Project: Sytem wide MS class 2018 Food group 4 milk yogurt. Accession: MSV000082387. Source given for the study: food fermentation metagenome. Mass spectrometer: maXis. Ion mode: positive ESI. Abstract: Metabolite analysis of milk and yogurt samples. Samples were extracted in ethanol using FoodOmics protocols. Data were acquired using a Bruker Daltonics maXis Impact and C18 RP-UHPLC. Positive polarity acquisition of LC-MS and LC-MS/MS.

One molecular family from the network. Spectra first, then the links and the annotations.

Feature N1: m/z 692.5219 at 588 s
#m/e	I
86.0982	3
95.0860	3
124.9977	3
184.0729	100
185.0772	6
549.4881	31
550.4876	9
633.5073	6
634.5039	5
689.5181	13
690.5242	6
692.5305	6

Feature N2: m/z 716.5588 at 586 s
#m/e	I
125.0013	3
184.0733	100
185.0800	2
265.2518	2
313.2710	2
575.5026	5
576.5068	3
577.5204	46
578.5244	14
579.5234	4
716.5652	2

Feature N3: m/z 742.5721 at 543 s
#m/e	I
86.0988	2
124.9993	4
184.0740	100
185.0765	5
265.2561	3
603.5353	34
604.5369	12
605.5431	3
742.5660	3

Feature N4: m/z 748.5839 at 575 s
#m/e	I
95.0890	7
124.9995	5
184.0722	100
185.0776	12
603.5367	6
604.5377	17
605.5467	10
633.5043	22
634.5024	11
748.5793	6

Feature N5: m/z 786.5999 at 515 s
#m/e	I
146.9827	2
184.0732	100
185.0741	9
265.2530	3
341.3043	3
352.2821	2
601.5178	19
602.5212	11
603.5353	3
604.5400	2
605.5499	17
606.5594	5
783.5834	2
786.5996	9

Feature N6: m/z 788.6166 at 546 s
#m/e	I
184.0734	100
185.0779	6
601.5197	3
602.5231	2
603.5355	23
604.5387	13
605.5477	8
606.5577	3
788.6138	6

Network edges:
N6 = N3 +C2H6O (46.0445)
N6 = N5 +H2 (2.0167)
N6 = N4 +C3H4 (40.0327)
N3 = N2 +C2H2 (26.0133)
N4 = N1 +C4H8 (56.0620)

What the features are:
N6: Lipid: PC 36:1 (C44H86NO8P, [M+H]+).
N3: Level 3: PC O-34:3 | C42H80NO7P | [M+H]+.
N5: Composition C44H85NO8P+; not identified further.
N4: Level 3: PC 33:0 | C41H82NO8P | [M+H]+.
N2: Lipid: PC O-32:2 (C40H78NO7P, [M+H]+).
N1: Fragments are those of a phosphatidylcholine. Mass fits PC 29:0, C37H74NO8P, as [M+H]+. Sum composition; the individual chains are not resolved.
